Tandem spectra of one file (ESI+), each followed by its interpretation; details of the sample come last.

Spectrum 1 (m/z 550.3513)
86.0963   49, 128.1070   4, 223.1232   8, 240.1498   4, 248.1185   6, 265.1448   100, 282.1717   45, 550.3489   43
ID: Not annotated. It comes off at 7.4 min.

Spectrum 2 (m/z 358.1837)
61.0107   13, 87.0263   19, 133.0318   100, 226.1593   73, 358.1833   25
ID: Ion C21H28NO2S+; neutral C21H27NO2S, RDBE 9; structure open. It comes off at 7.4 min.
Fragment ions: 61.0107 C2H5S+; 87.0263 C4H7S+; 133.0318 C5H9O2S+; 226.1593 C16H20N+ (loss of C5H8O2S); 358.1833 precursor

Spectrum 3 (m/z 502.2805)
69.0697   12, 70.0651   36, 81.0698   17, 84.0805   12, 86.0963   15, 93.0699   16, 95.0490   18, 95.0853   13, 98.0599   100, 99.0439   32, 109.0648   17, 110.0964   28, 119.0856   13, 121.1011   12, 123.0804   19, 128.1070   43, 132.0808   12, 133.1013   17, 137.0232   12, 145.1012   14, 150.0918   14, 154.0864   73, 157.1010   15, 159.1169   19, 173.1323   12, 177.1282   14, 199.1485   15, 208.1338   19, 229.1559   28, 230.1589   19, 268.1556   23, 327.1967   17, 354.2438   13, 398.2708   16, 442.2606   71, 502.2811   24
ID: The ion is C28H40NO7+. It comes off at 7.4 min.
Fragment ions: 69.0697 C5H9+; 70.0651 C4H8N+; 81.0698 C6H9+; 84.0805 C5H10N+; 86.0963 C5H12N+; 93.0699 C7H9+; 95.0490 C6H7O+; 95.0853 C7H11+; 98.0599 C5H8NO+; 99.0439 C5H7O2+; 109.0648 C7H9O+; 110.0964 C7H12N+; 119.0856 C9H11+; 121.1011 C9H13+; 123.0804 C8H11O+; 128.1070 C7H14NO+; 132.0808 C9H10N+; 133.1013 C10H13+; 137.0232 C7H5O3+; 145.1012 C11H13+; 150.0918 C9H12NO+; 154.0864 C8H12NO2+; 157.1010 C12H13+; 159.1169 C12H15+; 173.1323 C13H17+; 177.1282 C12H17O+; 199.1485 C15H19+; 208.1338 C12H18NO2+; 327.1967 C21H27O3+ (loss of C7H13NO4); 354.2438 C23H32NO2+ (loss of C5H8O5); 442.2606 C26H36NO5+ (loss of C2H4O2); 502.2811 precursor

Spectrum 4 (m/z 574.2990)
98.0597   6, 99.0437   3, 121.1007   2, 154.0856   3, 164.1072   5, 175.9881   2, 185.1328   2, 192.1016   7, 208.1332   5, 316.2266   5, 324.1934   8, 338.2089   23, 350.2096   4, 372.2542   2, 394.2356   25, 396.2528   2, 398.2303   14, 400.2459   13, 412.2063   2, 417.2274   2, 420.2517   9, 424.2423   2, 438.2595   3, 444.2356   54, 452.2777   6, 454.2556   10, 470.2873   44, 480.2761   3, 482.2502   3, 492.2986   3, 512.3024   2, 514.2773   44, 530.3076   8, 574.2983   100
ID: Likely formula C29H45NO9 ([M+Na]+, ion C29H45NNaO9+). It comes off at 7.4 min.
Fragment ions: 98.0597 C5H8NO+; 99.0437 C5H7O2+; 154.0856 C8H12NO2+; 164.1072 C10H14NO+; 192.1016 C11H14NO2+; 208.1332 C12H18NO2+; 316.2266 C20H30NO2+; 324.1934 C19H27NNaO2+; 338.2089 C20H29NNaO2+; 350.2096 C21H29NNaO2+; 394.2356 C23H33NNaO3+ (loss of C6H12O6); 398.2303 C22H33NNaO4+ (loss of C7H12O5); 400.2459 C22H35NNaO4+ (loss of C7H10O5); 417.2274 C24H33O6+ (loss of C5H12NNaO3); 420.2517 C25H35NNaO3+ (loss of C4H10O6); 444.2356 C23H35NNaO6+ (loss of C6H10O3); 452.2777 C26H39NNaO4+ (loss of C3H6O5); 454.2556 C25H37NNaO5+ (loss of C4H8O4); 470.2873 C26H41NNaO5+ (loss of C3H4O4); 480.2761 C29H38NO5+ (loss of H7NaO4); 482.2502 C26H37NNaO6+ (loss of C3H8O3); 514.2773 C27H41NNaO7+ (loss of C2H4O2); 530.3076 C28H45NNaO7+ (loss of CO2); 574.2983 precursor

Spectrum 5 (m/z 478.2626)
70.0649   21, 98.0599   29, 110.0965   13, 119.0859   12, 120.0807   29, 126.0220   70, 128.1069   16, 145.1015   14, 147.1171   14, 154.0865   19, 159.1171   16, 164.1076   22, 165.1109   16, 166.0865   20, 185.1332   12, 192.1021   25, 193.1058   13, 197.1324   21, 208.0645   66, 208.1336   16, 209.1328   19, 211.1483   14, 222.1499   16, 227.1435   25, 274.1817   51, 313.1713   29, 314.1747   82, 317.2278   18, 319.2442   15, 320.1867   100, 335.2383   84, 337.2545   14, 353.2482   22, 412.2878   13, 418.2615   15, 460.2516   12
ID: Ion formula probably C26H40NO5S+. Likely class: Steroids and steroid derivatives. It comes off at 7.4 min.
Fragment ions: 70.0649 C4H8N+; 98.0599 C5H8NO+; 110.0965 C7H12N+; 119.0859 C9H11+; 120.0807 C8H10N+; 126.0220 C2H8NO3S+; 128.1069 C7H14NO+; 145.1015 C11H13+; 147.1171 C11H15+; 154.0865 C8H12NO2+; 159.1171 C12H15+; 164.1076 C10H14NO+; 166.0865 C9H12NO2+; 185.1332 C14H17+; 192.1021 C11H14NO2+; 197.1324 C15H17+; 208.0645 C7H14NO4S+; 208.1336 C12H18NO2+; 209.1328 C16H17+; 211.1483 C16H19+; 222.1499 C13H20NO2+; 227.1435 C16H19O+; 313.1713 C16H27NO3S+•; 314.1747 C19H24NO3+ (loss of C7H16O2S); 317.2278 C24H29+ (loss of C2H11NO5S); 320.1867 C18H26NO4+ (loss of C8H14OS); 335.2383 C24H31O+ (loss of C2H9NO4S); 353.2482 C24H33O2+ (loss of C2H7NO3S); 460.2516 C26H38NO4S+ (loss of H2O)

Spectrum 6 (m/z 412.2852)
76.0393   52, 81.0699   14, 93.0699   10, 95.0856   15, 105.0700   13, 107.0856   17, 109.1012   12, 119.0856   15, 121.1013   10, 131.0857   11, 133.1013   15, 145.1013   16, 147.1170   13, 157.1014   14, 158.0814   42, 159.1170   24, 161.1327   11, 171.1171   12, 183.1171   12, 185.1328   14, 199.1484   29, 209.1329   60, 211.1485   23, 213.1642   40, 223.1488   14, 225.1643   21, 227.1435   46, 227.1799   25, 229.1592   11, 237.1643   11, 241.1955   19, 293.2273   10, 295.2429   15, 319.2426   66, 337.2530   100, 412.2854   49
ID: The ion is C26H38NO3+. Likely class: Steroids and steroid derivatives. Possibly formed in the source. It comes off at 7.4 min.
Fragment ions: 76.0393 C2H6NO2+; 81.0699 C6H9+; 93.0699 C7H9+; 95.0856 C7H11+; 105.0700 C8H9+; 107.0856 C8H11+; 109.1012 C8H13+; 119.0856 C9H11+; 121.1013 C9H13+; 131.0857 C10H11+; 133.1013 C10H13+; 145.1013 C11H13+; 147.1170 C11H15+; 157.1014 C12H13+; 158.0814 C7H12NO3+; 159.1170 C12H15+; 161.1327 C12H17+; 171.1171 C13H15+; 183.1171 C14H15+; 185.1328 C14H17+; 199.1484 C15H19+; 209.1329 C16H17+; 211.1485 C16H19+; 213.1642 C16H21+ (loss of C10H17NO3); 223.1488 C17H19+ (loss of C9H19NO3); 225.1643 C17H21+ (loss of C9H17NO3); 227.1435 C16H19O+ (loss of C10H19NO2); 227.1799 C17H23+ (loss of C9H15NO3); 229.1592 C16H21O+ (loss of C10H17NO2); 237.1643 C18H21+ (loss of C8H17NO3); 241.1955 C18H25+ (loss of C8H13NO3); 293.2273 C22H29+ (loss of C4H9NO3); 295.2429 C22H31+ (loss of C4H7NO3); 319.2426 C24H31+ (loss of C2H7NO3); 337.2530 C24H33O+ (loss of C2H5NO2); 412.2854 precursor

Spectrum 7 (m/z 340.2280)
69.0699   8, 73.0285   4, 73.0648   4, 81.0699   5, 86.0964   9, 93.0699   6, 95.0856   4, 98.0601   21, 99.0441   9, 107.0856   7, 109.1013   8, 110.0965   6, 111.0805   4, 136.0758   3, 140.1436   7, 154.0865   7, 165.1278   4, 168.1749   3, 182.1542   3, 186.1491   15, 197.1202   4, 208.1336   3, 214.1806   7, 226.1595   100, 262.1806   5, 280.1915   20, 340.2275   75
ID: The ion is C22H30NO2+. It comes off at 7.5 min.
Fragment ions: 69.0699 C5H9+; 73.0285 C3H5O2+; 73.0648 C4H9O+; 81.0699 C6H9+; 86.0964 C5H12N+; 93.0699 C7H9+; 95.0856 C7H11+; 98.0601 C5H8NO+; 99.0441 C5H7O2+; 107.0856 C8H11+; 109.1013 C8H13+; 110.0965 C7H12N+; 140.1436 C9H18N+; 154.0865 C8H12NO2+ (loss of C14H18); 165.1278 C11H17O+ (loss of C11H13NO); 186.1491 C10H20NO2+ (loss of C12H10); 214.1806 C12H24NO2+ (loss of C10H6); 226.1595 C16H20N+ (loss of C6H10O2); 262.1806 C16H24NO2+ (loss of C6H6); 340.2275 precursor

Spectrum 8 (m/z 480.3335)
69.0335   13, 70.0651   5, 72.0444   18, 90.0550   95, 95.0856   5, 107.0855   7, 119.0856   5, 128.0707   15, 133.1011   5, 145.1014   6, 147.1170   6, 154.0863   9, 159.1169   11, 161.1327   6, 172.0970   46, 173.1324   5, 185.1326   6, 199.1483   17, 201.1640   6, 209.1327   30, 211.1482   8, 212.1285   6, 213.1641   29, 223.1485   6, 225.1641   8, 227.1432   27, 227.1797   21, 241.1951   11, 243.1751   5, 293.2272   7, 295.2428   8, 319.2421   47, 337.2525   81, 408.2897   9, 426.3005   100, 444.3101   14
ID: Ala-CA, C27H45NO6, [M+H]+, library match (level 2). SMILES O=C(CCC(C)C1CCC2C3C(O)CC4CC(O)CCC4(C)C3CC(O)C12C)NC(C)C(=O)O Ambiguous: Cholylsarcosine (CC(CCC(=O)N(C)CC(=O)O)C1CCC2C3C(O)CC4CC(O)CCC4(C)C3CC(O)C12C) fits too. It comes off at 7.5 min.
Fragment ions: 90.0550 C3H8NO2+; 95.0856 C7H11+; 107.0855 C8H11+; 119.0856 C9H11+; 133.1011 C10H13+; 145.1014 C11H13+; 147.1170 C11H15+; 159.1169 C12H15+; 161.1327 C12H17+; 172.0970 C8H14NO3+; 173.1324 C13H17+; 185.1326 C14H17+; 199.1483 C15H19+; 201.1640 C15H21+; 209.1327 C16H17+; 211.1482 C16H19+; 213.1641 C16H21+; 223.1485 C17H19+; 225.1641 C17H21+; 227.1432 C16H19O+; 227.1797 C17H23+; 241.1951 C18H25+; 243.1751 C17H23O+; 319.2421 C24H31+ (loss of C3H15NO6); 337.2525 C24H33O+ (loss of C3H13NO5); 426.3005 C27H40NO3+ (loss of 3 H2O); 444.3101 C27H42NO4+ (loss of 2 H2O)

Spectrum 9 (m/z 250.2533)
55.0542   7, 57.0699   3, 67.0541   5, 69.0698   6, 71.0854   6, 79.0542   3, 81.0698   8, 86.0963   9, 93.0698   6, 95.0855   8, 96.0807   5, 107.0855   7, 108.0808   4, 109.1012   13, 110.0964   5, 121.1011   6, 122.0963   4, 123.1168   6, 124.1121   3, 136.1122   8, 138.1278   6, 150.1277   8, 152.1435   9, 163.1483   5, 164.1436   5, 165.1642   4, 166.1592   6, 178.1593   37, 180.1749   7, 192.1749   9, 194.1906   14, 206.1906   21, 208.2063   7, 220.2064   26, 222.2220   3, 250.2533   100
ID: The ion is C17H32N+. It comes off at 7.5 min.
Fragment ions: 55.0542 C4H7+ (loss of C13H25N); 57.0699 C4H9+ (loss of C13H23N); 67.0541 C5H7+ (loss of C12H25N); 69.0698 C5H9+ (loss of C12H23N); 71.0854 C5H11+ (loss of C12H21N); 79.0542 C6H7+ (loss of C11H25N); 81.0698 C6H9+ (loss of C11H23N); 86.0963 C5H12N+ (loss of C12H20); 93.0698 C7H9+ (loss of C10H23N); 95.0855 C7H11+ (loss of C10H21N); 96.0807 C6H10N+ (loss of C11H22); 107.0855 C8H11+ (loss of C9H21N); 108.0808 C7H10N+ (loss of C10H22); 109.1012 C8H13+ (loss of C9H19N); 110.0964 C7H12N+ (loss of C10H20); 121.1011 C9H13+ (loss of C8H19N); 122.0963 C8H12N+ (loss of C9H20); 123.1168 C9H15+ (loss of C8H17N); 124.1121 C8H14N+ (loss of C9H18); 136.1122 C9H14N+ (loss of C8H18); 138.1278 C9H16N+ (loss of C8H16); 150.1277 C10H16N+ (loss of C7H16); 152.1435 C10H18N+ (loss of C7H14); 163.1483 C12H19+ (loss of C5H13N); 164.1436 C11H18N+ (loss of C6H14); 165.1642 C12H21+ (loss of C5H11N); 166.1592 C11H20N+ (loss of C6H12); 178.1593 C12H20N+ (loss of C5H12); 180.1749 C12H22N+ (loss of C5H10); 192.1749 C13H22N+ (loss of C4H10); 194.1906 C13H24N+ (loss of C4H8); 206.1906 C14H24N+ (loss of C3H8); 208.2063 C14H26N+ (loss of C3H6); 220.2064 C15H26N+ (loss of C2H6); 222.2220 C15H28N+ (loss of C2H4); 250.2533 precursor

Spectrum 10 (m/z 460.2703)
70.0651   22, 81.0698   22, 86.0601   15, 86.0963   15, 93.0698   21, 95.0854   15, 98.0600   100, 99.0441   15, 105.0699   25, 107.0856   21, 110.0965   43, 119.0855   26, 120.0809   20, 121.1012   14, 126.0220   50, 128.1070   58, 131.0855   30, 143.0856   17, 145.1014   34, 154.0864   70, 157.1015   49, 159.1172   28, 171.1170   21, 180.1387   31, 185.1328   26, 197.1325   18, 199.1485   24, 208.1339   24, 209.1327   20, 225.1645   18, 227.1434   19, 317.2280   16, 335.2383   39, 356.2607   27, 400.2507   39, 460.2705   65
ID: The ion is C26H38NO6+. It comes off at 7.6 min.
Structure candidates, most likely first: CC(=O)OC(C)C=CC(=O)NC1CC(C)C(CC=C(C)C=CC2OCCC3(CO3)C2O)OC1C as [M+H-H2O]+: 0.18; Spliceostatin E, CC(=O)OC(C)C=CC(=O)NC1CC(C)C(CC=C(C)C=CC2CC(C)=CC(=O)O2)OC1C as [M+H]+: 0.13; other: 0.69
Fragment ions: 70.0651 C4H8N+; 81.0698 C6H9+; 86.0601 C4H8NO+; 86.0963 C5H12N+; 93.0698 C7H9+; 95.0854 C7H11+; 98.0600 C5H8NO+; 99.0441 C5H7O2+; 105.0699 C8H9+; 107.0856 C8H11+; 110.0965 C7H12N+; 119.0855 C9H11+; 120.0809 C8H10N+; 121.1012 C9H13+; 128.1070 C7H14NO+; 131.0855 C10H11+; 143.0856 C11H11+; 145.1014 C11H13+; 154.0864 C8H12NO2+; 157.1015 C12H13+; 159.1172 C12H15+; 171.1170 C13H15+; 180.1387 C11H18NO+; 185.1328 C14H17+; 197.1325 C15H17+; 199.1485 C15H19+; 208.1339 C12H18NO2+; 209.1327 C16H17+; 225.1645 C17H21+; 227.1434 C16H19O+; 335.2383 C24H31O+ (loss of C2H7NO5); 460.2705 precursor

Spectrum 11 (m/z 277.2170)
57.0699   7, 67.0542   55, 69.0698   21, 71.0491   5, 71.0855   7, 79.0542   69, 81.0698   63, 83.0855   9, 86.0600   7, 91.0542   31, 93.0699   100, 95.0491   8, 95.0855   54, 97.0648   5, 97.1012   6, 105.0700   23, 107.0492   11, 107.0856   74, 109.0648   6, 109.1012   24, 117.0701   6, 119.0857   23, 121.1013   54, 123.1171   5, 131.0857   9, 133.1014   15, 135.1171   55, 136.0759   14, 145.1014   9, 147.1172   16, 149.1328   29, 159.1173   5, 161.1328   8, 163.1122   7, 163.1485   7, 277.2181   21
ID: The ion is C18H29O2+. It comes off at 7.6 min.
Fragment ions: 57.0699 C4H9+; 67.0542 C5H7+; 69.0698 C5H9+; 71.0491 C4H7O+; 71.0855 C5H11+; 79.0542 C6H7+ (loss of C12H22O2); 81.0698 C6H9+ (loss of C12H20O2); 83.0855 C6H11+ (loss of C12H18O2); 91.0542 C7H7+ (loss of C11H22O2); 93.0699 C7H9+ (loss of C11H20O2); 95.0491 C6H7O+ (loss of C12H22O); 95.0855 C7H11+ (loss of C11H18O2); 97.0648 C6H9O+ (loss of C12H20O); 97.1012 C7H13+ (loss of C11H16O2); 105.0700 C8H9+ (loss of C10H20O2); 107.0492 C7H7O+ (loss of C11H22O); 107.0856 C8H11+ (loss of C10H18O2); 109.0648 C7H9O+ (loss of C11H20O); 109.1012 C8H13+ (loss of C10H16O2); 117.0701 C9H9+ (loss of C9H20O2); 119.0857 C9H11+ (loss of C9H18O2); 121.1013 C9H13+ (loss of C9H16O2); 123.1171 C9H15+ (loss of C9H14O2); 131.0857 C10H11+ (loss of C8H18O2); 133.1014 C10H13+ (loss of C8H16O2); 135.1171 C10H15+ (loss of C8H14O2); 145.1014 C11H13+ (loss of C7H16O2); 147.1172 C11H15+ (loss of C7H14O2); 149.1328 C11H17+ (loss of C7H12O2); 159.1173 C12H15+ (loss of C6H14O2); 161.1328 C12H17+ (loss of C6H12O2); 163.1122 C11H15O+ (loss of C7H14O); 163.1485 C12H19+ (loss of C6H10O2); 277.2181 precursor

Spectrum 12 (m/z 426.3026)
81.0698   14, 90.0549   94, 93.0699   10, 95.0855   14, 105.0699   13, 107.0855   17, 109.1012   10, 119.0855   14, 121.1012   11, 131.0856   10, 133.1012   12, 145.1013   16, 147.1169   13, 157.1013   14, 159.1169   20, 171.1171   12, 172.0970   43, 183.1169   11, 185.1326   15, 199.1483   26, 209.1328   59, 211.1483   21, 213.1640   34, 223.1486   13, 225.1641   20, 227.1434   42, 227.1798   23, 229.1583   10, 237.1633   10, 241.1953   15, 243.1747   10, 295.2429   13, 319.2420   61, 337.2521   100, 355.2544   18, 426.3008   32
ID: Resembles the [M+H-2H2O]+ spectrum of Alanine conjugated chenodeoxycholic acid (CC(NC(=O)CCC(C)C1CCC2C3C(O)CC4CC(O)CCC4(C)C3CCC12C)C(=O)O, m/z 428.3159); the precursor differs by -H2. Ion formula C27H40NO3+. The formula is firmer than the structure. It comes off at 7.7 min.
Fragment ions: 81.0698 C6H9+; 90.0549 C3H8NO2+; 93.0699 C7H9+; 95.0855 C7H11+; 105.0699 C8H9+; 107.0855 C8H11+; 109.1012 C8H13+; 119.0855 C9H11+; 121.1012 C9H13+; 131.0856 C10H11+; 133.1012 C10H13+; 145.1013 C11H13+; 147.1169 C11H15+; 157.1013 C12H13+; 159.1169 C12H15+; 171.1171 C13H15+; 172.0970 C8H14NO3+; 183.1169 C14H15+; 185.1326 C14H17+; 199.1483 C15H19+; 209.1328 C16H17+; 211.1483 C16H19+; 213.1640 C16H21+; 225.1641 C17H21+; 227.1434 C16H19O+ (loss of C11H21NO2); 227.1798 C17H23+ (loss of C10H17NO3); 229.1583 C16H21O+ (loss of C11H19NO2); 237.1633 C18H21+ (loss of C9H19NO3); 241.1953 C18H25+ (loss of C9H15NO3); 319.2420 C24H31+ (loss of C3H9NO3); 337.2521 C24H33O+ (loss of C3H7NO2); 426.3008 precursor

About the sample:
Source: Burkholderia
Instrument: Orbitrap ID-X
Study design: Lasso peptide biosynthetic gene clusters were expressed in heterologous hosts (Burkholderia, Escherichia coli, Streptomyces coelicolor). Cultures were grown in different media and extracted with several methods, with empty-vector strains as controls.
Run details: extract: butanol; method: Orbitrap ID-X LC-MS/MS; medium: 2S4G
Title: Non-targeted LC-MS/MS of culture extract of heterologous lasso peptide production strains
